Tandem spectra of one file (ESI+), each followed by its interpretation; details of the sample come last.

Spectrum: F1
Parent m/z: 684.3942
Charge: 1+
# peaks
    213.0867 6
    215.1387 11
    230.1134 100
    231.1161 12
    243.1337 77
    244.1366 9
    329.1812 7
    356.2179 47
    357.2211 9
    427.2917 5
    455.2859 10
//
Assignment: C31H54N7O10+; most likely C31H53N7O10 as [M+H]+. No structure assigned. Estimated probability 0.94. It comes off at 3.2 min.
Peak formulas, by exact mass: 213.0867 C9H13N2O4+; 215.1387 C10H19N2O3+; 230.1134 C9H16N3O4+; 243.1337 C11H19N2O4+

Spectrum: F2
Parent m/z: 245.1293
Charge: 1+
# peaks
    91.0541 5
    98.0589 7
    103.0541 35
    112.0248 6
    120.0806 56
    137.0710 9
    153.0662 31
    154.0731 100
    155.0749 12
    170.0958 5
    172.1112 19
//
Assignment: The ion is C14H17N2O2+. Estimated probability 1.00. It comes off at 3.2 min.
Peak formulas, by exact mass: 91.0541 C7H7+ loss of C7H10N2O2; 103.0541 C8H7+ loss of C6H10N2O2; 120.0806 C8H10N+ loss of C6H7NO2; 137.0710 C7H9N2O+ loss of C7H8O; 153.0662 C7H9N2O2+ loss of C7H8; 154.0731 C7H10N2O2+•; 170.0958 C12H12N+ loss of C2H5NO2; 172.1112 C12H14N+ loss of C2H3NO2

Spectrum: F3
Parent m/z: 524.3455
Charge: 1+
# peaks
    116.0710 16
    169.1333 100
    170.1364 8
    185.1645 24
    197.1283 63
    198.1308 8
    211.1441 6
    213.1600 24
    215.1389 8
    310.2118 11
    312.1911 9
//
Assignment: C26H46N5O6+; most likely C26H45N5O6 as [M+H]+. No structure assigned. Estimated probability 1.00. It comes off at 3.4 min.
Peak formulas, by exact mass: 116.0710 C5H10NO2+; 169.1333 C9H17N2O+; 185.1645 C10H21N2O+; 197.1283 C10H17N2O2+; 211.1441 C11H19N2O2+; 213.1600 C11H21N2O2+; 215.1389 C10H19N2O3+; 310.2118 C16H28N3O3+; 312.1911 C15H26N3O4+
Ranked candidates for C26H45N5O6 [M+H]+: CC(C)CC(NC(=O)C(N)C(C)C)C(=O)N1CCCC1C(=O)NC(C(=O)N1CCCC1C(=O)O)C(C)C (45%); CCC(C)C(NC(=O)C(N)C(C)C)C(=O)N1CCCC1C(=O)NC(C(=O)N1CCCC1C(=O)O)C(C)C (in silico) (5%); other (50%)

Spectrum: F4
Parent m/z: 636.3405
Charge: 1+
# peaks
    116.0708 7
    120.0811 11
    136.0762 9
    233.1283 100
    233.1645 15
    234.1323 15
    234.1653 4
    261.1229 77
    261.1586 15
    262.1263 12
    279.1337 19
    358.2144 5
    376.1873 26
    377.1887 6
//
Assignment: C34H46N5O7+; most likely C34H45N5O7 as [M+H]+. No structure assigned. Estimated probability 1.00. It comes off at 3.6 min.
Peak formulas, by exact mass: 116.0708 C5H10NO2+; 120.0811 C8H10N+; 136.0762 C8H10NO+; 233.1283 C13H17N2O2+; 233.1645 C14H21N2O+; 261.1229 C14H17N2O3+; 279.1337 C14H19N2O4+; 376.1873 C19H26N3O5+
Ranked candidates for C34H45N5O7 [M+H]+: CCC(C)C(NC(=O)C(N)Cc1ccccc1)C(=O)N1CCCC1C(=O)NC(Cc1ccc(O)cc1)C(=O)N1CCCC1C(=O)O (in silico) (7%); CC(C)CC(NC(=O)C(N)Cc1ccccc1)C(=O)N1CCCC1C(=O)NC(Cc1ccc(O)cc1)C(=O)N1CCCC1C(=O)O (in silico) (5%); other (88%)

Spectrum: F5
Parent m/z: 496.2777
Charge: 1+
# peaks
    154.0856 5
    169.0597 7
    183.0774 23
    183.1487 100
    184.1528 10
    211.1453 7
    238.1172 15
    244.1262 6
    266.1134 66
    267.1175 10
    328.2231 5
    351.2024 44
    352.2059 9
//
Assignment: C23H38N5O7+; most likely C23H37N5O7 as [M+H]+. No structure assigned. Likely class: Polypeptides. Estimated probability 0.99. It comes off at 3.3 min.
Peak formulas, by exact mass: 154.0856 C8H12NO2+; 183.1487 C10H19N2O+; 266.1134 C12H16N3O4+; 328.2231 C16H30N3O4+ loss of C7H8N2O3; 351.2024 C17H27N4O4+ loss of C6H11NO3
Ranked candidates for C23H37N5O7 [M+H]+: CCC(C)C(NC(=O)C1CCCN1C(=O)CNC(=O)C1CCC(=O)N1)C(=O)NC(C(=O)O)C(C)C (in silico) (15%); CC(C)CC(NC(=O)C1CCCN1C(=O)CNC(=O)C1CCC(=O)N1)C(=O)NC(C(=O)O)C(C)C (in silico) (4%); other (81%)

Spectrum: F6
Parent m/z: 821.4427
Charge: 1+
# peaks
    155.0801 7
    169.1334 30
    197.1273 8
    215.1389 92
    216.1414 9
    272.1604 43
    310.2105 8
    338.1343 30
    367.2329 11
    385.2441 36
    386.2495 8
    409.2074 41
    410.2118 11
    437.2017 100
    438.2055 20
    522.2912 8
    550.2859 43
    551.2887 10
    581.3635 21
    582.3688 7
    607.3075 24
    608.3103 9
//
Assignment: C38H61N8O12+; most likely C38H60N8O12 as [M+H]+. No structure assigned. Likely class: Polypeptides. Estimated probability 0.93. It comes off at 3.7 min.
Peak formulas, by exact mass: 169.1334 C9H17N2O+; 215.1389 C10H19N2O3+; 272.1604 C12H22N3O4+; 338.1343 C15H20N3O6+; 607.3075 C28H43N6O9+
Ranked candidates for C38H60N8O12 [M+H]+: CC(C)CC(NC(=O)C(NC(=O)C1CCCN1C(=O)C(CCC(=O)O)NC(=O)C1CCC(=O)N1)C(C)C)C(=O)NCC(=O)N1CCCC1C(=O)NC(C(=O)O)C(C)C (in silico) (20%); other (80%)

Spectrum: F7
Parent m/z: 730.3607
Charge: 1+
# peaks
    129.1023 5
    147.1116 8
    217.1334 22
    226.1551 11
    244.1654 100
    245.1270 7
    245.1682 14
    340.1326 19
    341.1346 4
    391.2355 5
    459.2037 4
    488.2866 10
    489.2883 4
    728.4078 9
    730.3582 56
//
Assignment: C35H52N7O8S+; most likely C35H51N7O8S as [M+H]+. No structure assigned. Estimated probability 0.95. It comes off at 3.5 min.
Peak formulas, by exact mass: 129.1023 C6H13N2O+; 217.1334 C13H17N2O+; 226.1551 C11H20N3O2+; 244.1654 C11H22N3O3+; 730.3582 precursor
Ranked candidates for C35H51N7O8S [M+H]+: CSCCC(NC(=O)C1CCC(=O)N1)C(=O)N1CCCC1C(=O)NC(Cc1ccccc1)C(=O)N1CCCC1C(=O)NC(CCCCN)C(=O)O (in silico) (23%); other (77%)

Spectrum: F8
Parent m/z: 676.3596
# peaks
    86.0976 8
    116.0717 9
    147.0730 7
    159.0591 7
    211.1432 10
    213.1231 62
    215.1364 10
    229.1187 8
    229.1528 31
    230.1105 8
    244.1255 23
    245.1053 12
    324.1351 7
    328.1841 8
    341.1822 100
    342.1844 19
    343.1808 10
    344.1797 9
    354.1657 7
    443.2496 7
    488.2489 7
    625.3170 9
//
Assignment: No confident match or formula. It comes off at 3.9 min.

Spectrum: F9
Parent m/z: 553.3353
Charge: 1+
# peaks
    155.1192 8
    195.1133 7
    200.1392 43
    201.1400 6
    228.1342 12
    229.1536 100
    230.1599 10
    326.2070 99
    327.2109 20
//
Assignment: C26H45N6O7+; most likely C26H44N6O7 as [M+H]+. No structure assigned. Estimated probability 0.99. It comes off at 3.5 min.
Peak formulas, by exact mass: 195.1133 C10H15N2O2+; 200.1392 C9H18N3O2+; 228.1342 C10H18N3O3+; 326.2070 C16H28N3O4+
Ranked candidates for C26H44N6O7 [M+H]+: CCC(C)C(NC(=O)C(N)CC(N)=O)C(=O)N1CCCC1C(=O)N1CCCC1C(=O)NC(CC(C)C)C(=O)O (30%); CCC(C)C(NC(=O)C1CCCN1C(=O)C1CCCN1C(=O)C(NC(=O)C(N)CC(N)=O)C(C)CC)C(=O)O (in silico) (8%); other (62%)

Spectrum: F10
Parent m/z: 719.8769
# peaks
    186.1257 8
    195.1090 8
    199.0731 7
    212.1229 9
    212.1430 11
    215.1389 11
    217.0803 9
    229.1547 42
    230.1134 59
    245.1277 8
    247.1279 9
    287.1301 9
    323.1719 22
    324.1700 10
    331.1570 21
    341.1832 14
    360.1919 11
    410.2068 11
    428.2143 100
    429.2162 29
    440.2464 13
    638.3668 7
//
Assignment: No annotation. It comes off at 3.9 min.

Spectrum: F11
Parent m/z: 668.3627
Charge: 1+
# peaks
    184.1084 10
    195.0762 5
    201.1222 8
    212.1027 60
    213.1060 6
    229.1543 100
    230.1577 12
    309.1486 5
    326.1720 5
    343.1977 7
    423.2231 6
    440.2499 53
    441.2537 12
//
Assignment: C30H50N7O10+; most likely C30H49N7O10 as [M+H]+. No structure assigned. Likely class: Peptidomimetics. Estimated probability 1.00. It comes off at 3.3 min.
Peak formulas, by exact mass: 184.1084 C8H14N3O2+; 195.0762 C9H11N2O3+; 212.1027 C9H14N3O3+; 229.1543 C11H21N2O3+; 309.1486 C20H21O3+; 343.1977 C15H27N4O5+

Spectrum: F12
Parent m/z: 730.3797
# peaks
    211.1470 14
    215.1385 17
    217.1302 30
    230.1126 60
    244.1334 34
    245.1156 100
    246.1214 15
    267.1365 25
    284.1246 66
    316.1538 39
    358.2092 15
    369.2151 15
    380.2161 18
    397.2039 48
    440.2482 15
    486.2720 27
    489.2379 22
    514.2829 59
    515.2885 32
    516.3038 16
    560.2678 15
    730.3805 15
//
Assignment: No annotation. It comes off at 3.3 min.

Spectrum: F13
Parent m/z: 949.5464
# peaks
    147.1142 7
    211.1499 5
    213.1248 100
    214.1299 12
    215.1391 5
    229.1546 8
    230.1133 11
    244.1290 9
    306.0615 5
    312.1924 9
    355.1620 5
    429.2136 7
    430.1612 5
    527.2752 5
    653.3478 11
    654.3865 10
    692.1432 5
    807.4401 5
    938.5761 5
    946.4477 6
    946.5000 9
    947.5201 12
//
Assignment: Unknown. It comes off at 3.9 min.

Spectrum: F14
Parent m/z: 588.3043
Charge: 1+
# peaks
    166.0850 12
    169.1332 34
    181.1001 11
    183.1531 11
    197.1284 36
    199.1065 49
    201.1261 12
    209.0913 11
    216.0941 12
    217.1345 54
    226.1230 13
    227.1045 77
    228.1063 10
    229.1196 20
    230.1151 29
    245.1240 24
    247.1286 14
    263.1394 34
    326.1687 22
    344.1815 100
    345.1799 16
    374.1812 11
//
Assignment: C29H42N5O8+; most likely C29H41N5O8 as [M+H]+. No structure assigned. Estimated probability 0.95. It comes off at 3.5 min.
Peak formulas, by exact mass: 166.0850 C7H10N4O+•; 169.1332 C9H17N2O+; 197.1284 C10H17N2O2+; 199.1065 C7H13N5O2+•; 201.1261 C12H15N3+•; 209.0913 C10H13N2O3+; 226.1230 C15H16NO+; 227.1045 C13H13N3O+•; 245.1240 C9H17N4O4+; 247.1286 C10H19N2O5+; 263.1394 C14H19N2O3+; 344.1815 C15H26N3O6+; 345.1799 C19H25N2O4+

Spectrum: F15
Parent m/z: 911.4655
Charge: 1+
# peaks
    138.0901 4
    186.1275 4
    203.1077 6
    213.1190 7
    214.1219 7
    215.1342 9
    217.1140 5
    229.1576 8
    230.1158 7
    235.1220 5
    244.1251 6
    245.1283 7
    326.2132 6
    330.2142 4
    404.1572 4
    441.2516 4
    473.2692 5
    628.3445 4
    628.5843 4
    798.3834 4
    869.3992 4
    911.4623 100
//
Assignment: C46H64N8NaO10+; most likely C46H64N8O10 as [M+Na]+. No structure assigned. This ion alone may not settle the call. Estimated probability 0.90. It comes off at 4.0 min.
Peak formulas, by exact mass: 138.0901 C6H10N4+•; 186.1275 C13H16N+; 214.1219 C14H16NO+; 235.1220 C16H15N2+; 244.1251 C5H18N5O6+; 245.1283 C14H17N2O2+; 326.2132 C10H28N7O5+; 911.4623 precursor

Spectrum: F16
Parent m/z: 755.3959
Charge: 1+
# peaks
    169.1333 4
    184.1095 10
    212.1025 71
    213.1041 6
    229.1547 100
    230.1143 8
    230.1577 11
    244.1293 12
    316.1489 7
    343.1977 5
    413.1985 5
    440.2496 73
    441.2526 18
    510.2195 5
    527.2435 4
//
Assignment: C33H55N8O12+; most likely C33H54N8O12 as [M+H]+. No structure assigned. Estimated probability 0.98. It comes off at 3.3 min.
Peak formulas, by exact mass: 169.1333 C9H17N2O+; 212.1025 C9H14N3O3+; 229.1547 C11H21N2O3+; 244.1293 C10H18N3O4+; 510.2195 C22H32N5O9+

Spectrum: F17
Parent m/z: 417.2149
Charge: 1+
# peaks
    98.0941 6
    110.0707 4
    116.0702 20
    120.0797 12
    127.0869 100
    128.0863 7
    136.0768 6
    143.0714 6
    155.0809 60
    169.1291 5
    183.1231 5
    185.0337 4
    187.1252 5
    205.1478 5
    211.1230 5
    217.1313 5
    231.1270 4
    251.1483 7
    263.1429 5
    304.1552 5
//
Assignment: C21H29N4O5+; most likely C21H28N4O5 as [M+H]+. No structure assigned. Likely class: Polypeptides. Estimated probability 0.92. It comes off at 3.2 min.
Peak formulas, by exact mass: 110.0707 C5H8N3+; 116.0702 C5H10NO2+; 127.0869 C6H11N2O+; 155.0809 C7H11N2O2+; 183.1231 C8H15N4O+; 211.1230 C14H15N2+; 263.1429 C19H19O+ loss of C2H10N4O4; 304.1552 C17H22NO4+ loss of C4H7N3O
Ranked candidates for C21H28N4O5 [M+H]+: NCC(=O)N1CCCC1C(=O)NC(Cc1ccccc1)C(=O)N1CCCC1C(=O)O (in silico) (18%); other (82%)

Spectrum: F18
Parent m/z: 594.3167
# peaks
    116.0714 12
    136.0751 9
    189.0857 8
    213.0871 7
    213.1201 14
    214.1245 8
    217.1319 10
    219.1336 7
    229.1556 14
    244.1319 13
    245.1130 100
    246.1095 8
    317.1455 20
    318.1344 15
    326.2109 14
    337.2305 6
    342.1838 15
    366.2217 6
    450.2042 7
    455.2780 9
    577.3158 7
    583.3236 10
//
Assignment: No annotation. It comes off at 3.8 min.

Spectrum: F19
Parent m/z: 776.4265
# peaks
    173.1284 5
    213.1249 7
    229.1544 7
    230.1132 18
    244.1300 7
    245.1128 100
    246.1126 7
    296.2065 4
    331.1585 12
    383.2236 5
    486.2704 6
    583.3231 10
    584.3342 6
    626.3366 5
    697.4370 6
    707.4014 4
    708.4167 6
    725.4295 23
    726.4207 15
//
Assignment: Not annotated. It comes off at 4.1 min.

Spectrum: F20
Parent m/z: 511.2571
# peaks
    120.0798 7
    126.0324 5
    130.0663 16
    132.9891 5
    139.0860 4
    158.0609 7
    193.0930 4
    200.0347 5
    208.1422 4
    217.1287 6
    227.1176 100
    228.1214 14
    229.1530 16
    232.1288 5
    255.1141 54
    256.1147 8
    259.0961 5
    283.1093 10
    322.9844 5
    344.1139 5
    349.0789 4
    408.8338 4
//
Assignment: Unassigned. It comes off at 4.4 min.

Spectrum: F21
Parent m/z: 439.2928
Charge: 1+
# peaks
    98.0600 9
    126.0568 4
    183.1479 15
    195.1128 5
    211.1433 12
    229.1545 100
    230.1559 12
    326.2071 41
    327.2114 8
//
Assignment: C22H39N4O5+; most likely C22H38N4O5 as [M+H]+. No structure assigned. Likely class: Polypeptides. Estimated probability 0.98. It comes off at 3.2 min.
Peak formulas, by exact mass: 98.0600 C5H8NO+; 195.1128 C10H15N2O2+; 211.1433 C11H19N2O2+; 229.1545 C11H21N2O3+; 326.2071 C16H28N3O4+ loss of C6H11NO
Ranked candidates for C22H38N4O5 [M+H]+: CC(C)CC(N)C(=O)N1CCCC1C(=O)N1CCCC1C(=O)NC(CC(C)C)C(=O)O (13%); CCC(C)C(N)C(=O)N1CCCC1C(=O)N1CCCC1C(=O)NC(CC(C)C)C(=O)O (in silico) (6%); CCC(C)C(N)C(=O)N1CCCC1C(=O)N1CCCC1C(=O)NC(C(=O)O)C(C)CC (in silico) (5%); CCC(C)C(NC(=O)C1CCCN1C(=O)C1CCCN1C(=O)C(N)CC(C)C)C(=O)O (in silico) (4%); other (72%)

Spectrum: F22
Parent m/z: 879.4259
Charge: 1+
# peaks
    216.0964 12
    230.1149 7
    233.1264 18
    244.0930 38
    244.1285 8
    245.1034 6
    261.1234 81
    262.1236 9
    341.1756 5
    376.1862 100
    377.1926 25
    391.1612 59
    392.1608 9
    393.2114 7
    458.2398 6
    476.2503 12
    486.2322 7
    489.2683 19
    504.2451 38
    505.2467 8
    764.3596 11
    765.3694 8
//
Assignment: C43H59N8O12+; most likely C43H58N8O12 as [M+H]+. No structure assigned. Estimated probability 0.91. It comes off at 3.8 min.
Peak formulas, by exact mass: 216.0964 C6H12N6O3+•; 230.1149 C10H12N7+; 233.1264 C9H13N8+; 244.1285 C10H18N3O4+; 245.1034 C12H13N4O2+; 261.1234 C14H17N2O3+; 262.1236 C18H16NO+; 764.3596 C38H50N7O10+ loss of C5H9NO2

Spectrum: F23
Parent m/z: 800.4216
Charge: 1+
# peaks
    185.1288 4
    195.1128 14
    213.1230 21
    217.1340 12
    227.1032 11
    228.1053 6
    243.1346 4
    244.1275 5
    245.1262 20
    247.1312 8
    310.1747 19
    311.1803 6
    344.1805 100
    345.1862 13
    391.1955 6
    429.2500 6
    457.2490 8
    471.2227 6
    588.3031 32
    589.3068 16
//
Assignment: C39H58N7O11+; most likely C39H57N7O11 as [M+H]+. No structure assigned. Estimated probability 0.91. It comes off at 3.9 min.
Peak formulas, by exact mass: 185.1288 C9H17N2O2+; 195.1128 C10H15N2O2+; 213.1230 C10H17N2O3+; 217.1340 C13H17N2O+; 344.1805 C15H26N3O6+; 391.1955 C18H31O9+; 588.3031 C29H42N5O8+

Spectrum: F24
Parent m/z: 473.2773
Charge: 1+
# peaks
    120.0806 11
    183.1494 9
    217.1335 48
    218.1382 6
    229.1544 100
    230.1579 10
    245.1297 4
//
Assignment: The ion is C25H37N4O5+. Estimated probability 1.00. It comes off at 3.6 min.
Peak formulas, by exact mass: 120.0806 C8H10N+; 183.1494 C10H19N2O+; 217.1335 C13H17N2O+; 229.1544 C11H21N2O3+

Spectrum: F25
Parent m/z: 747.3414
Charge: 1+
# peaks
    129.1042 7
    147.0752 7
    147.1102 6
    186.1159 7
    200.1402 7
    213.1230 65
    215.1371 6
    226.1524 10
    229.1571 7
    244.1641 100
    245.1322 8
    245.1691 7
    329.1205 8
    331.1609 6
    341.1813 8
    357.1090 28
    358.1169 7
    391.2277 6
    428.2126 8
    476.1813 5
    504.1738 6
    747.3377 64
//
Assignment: Ion C36H44FN10O7+; neutral C36H43FN10O7, RDBE 20; structure open. It comes off at 3.7 min.
Peak formulas, by exact mass: 213.1230 C10H17N2O3+; 229.1571 C9H18FN6+; 747.3377 precursor

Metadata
MS platform: maXis
Treatment: Cholic acid
Time: 24 h
Setting: bioreactor
Dataset: Bile Acid Bioreactor Samples
Repository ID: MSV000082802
